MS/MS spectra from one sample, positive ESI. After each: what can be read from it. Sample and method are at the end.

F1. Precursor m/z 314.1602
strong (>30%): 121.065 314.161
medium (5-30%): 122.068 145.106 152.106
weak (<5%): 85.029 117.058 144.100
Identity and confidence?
Composition C15H24NO6+; not identified further. (p = 0.99). It comes off at 19 s.
Fragment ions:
121.065 C8H9O+
314.161 precursor

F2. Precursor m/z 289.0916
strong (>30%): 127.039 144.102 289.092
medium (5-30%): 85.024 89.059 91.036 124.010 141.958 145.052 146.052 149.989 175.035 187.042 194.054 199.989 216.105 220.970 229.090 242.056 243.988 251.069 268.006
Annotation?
Composition C12H17O8+; not identified further. (p = 0.90). It comes off at 22 s.
Fragment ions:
89.059 C4H9O2+
127.039 C6H7O3+
289.092 precursor

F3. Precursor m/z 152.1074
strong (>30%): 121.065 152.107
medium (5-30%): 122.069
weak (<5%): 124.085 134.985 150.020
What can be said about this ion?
Composition C9H14NO+; not identified further. (p = 1.00). It comes off at 28 s.
Fragment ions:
121.065 C8H9O+ loss of CH5N
152.107 precursor

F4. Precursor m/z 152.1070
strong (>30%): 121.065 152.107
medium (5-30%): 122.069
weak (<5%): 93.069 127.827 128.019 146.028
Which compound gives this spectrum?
Composition C9H14NO+; not identified further. (p = 1.00). It comes off at 29 s.
Fragment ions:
93.069 C7H9+ loss of C2H5NO
121.065 C8H9O+ loss of CH5N
152.107 precursor

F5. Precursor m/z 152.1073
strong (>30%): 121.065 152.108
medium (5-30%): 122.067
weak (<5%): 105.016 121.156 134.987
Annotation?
Composition C9H14NO+; not identified further. (p = 0.99). It comes off at 30 s.
Fragment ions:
121.065 C8H9O+ loss of CH5N
152.108 precursor

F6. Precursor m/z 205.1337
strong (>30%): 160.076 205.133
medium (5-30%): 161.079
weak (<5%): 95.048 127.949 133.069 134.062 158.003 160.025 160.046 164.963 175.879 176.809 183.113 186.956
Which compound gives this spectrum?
C12H17N2O+; most likely C12H16N2O as [M+H]+. No structure assigned. Likely class: Indoles and derivatives. (p = 0.91). It comes off at 53 s.
Fragment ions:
160.076 C10H10NO+ loss of C2H7N
205.133 precursor
Chance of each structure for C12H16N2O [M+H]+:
Bufotenine, CN(C)CCc1c[nH]c2ccc(O)cc12 (0.15)
Psilocin, CN(C)CCc1c[nH]c2cccc(O)c12 (0.05)
5-Methoxygramine, COc1ccc2[nH]cc(CN(C)C)c2c1 (0.03)
not listed (0.77)

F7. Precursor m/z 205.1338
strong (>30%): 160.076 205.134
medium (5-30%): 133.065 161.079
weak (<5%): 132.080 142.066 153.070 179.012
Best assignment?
C12H17N2O+; most likely C12H16N2O as [M+H]+. No structure assigned. Likely class: Indoles and derivatives. (p = 0.97). It comes off at 55 s.
Fragment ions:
133.065 C9H9O+ loss of C3H8N2
160.076 C10H10NO+ loss of C2H7N
205.134 precursor
Chance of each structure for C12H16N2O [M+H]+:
Bufotenine, CN(C)CCc1c[nH]c2ccc(O)cc12 (0.28)
Psilocin, CN(C)CCc1c[nH]c2cccc(O)c12 (0.08)
not listed (0.64)

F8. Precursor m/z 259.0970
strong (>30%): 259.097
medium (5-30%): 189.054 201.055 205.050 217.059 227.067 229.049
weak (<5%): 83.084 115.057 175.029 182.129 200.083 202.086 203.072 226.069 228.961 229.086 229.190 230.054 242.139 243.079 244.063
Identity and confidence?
Composition C15H15O4+; not identified further. (p = 0.98). It comes off at 59 s.
Fragment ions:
189.054 C11H9O3+ loss of C4H6O
200.083 C13H12O2+•
201.055 C12H9O3+ loss of C3H6O
205.050 C11H9O4+ loss of C4H6
229.049 C13H9O4+ loss of C2H6
229.086 C14H13O3+ loss of CH2O
259.097 precursor
Chance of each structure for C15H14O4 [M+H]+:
Ptaeroxylin, CC1=CCc2c(cc3oc(C)cc(=O)c3c2O)OC1 (0.14)
not listed (0.86)

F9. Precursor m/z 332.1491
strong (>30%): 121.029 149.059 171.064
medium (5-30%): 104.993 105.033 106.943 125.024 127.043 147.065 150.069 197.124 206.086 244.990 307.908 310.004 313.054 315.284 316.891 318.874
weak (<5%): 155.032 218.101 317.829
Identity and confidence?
Composition C18H22NO5+; not identified further. (p = 0.92). It comes off at 61 s.
Fragment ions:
105.033 C7H5O+
121.029 C7H5O2+
125.024 C6H5O3+
147.065 C6H11O4+
149.059 C9H9O2+

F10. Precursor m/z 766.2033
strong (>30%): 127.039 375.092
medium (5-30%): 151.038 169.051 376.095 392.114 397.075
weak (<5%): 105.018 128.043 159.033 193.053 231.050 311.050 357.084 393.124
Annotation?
C30H40NO22+; most likely C15H18O11 as [2M+NH4]+. No structure assigned. This ion alone may not settle the call. (p = 0.91). It comes off at 67 s.
Fragment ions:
127.039 C6H7O3+
151.038 C8H7O3+
375.092 C15H19O11+
392.114 C22H18NO6+
397.075 C17H17O11+

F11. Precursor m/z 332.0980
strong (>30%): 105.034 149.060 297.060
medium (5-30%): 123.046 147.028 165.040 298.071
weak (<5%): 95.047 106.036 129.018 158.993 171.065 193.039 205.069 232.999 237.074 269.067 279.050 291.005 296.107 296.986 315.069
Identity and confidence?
C13H18NO9+; most likely C13H14O9 as [M+NH4]+. No structure assigned. (p = 0.96). It comes off at 71 s.
Fragment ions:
105.034 C7H5O+
129.018 C5H5O4+
147.028 C5H7O5+
149.060 C9H9O2+
158.993 C5H3O6+
165.040 C5H9O6+
171.065 C8H11O4+
297.060 C13H13O8+ loss of H2O + NH3
Chance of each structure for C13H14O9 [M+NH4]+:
2-benzoyloxy-3,4,5-trihydroxyhexanedioic acid, O=C(OC(C(=O)O)C(O)C(O)C(O)C(=O)O)c1ccccc1 (0.50)
O=C(OC(C(O)C(=O)O)C(O)C(O)C(=O)O)c1ccccc1 (in silico) (0.04)
not listed (0.46)

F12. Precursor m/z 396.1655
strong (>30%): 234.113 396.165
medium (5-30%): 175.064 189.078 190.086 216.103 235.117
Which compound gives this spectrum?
C19H26NO8+; most likely C19H25NO8 as [M+H]+. No structure assigned. (p = 0.90). It comes off at 78 s.
Fragment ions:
190.086 C11H12NO2+
234.113 C13H16NO3+
396.165 precursor
Chance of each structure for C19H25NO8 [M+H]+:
CC(O)Cc1cc(=O)c2cc(OC3OC(CO)C(O)C(O)C3O)ccc2n1C (in silico) (0.12)
not listed (0.88)

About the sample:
Organism or sample type: Citrus sinensis
Instrument: maXis 4G
Preparation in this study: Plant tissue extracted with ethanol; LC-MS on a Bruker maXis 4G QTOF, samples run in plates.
Strain: Valencia
Genotype: rootstock: Swingle
Material: Budwood
Health: Sick
Hlb disease rating: 4
Project: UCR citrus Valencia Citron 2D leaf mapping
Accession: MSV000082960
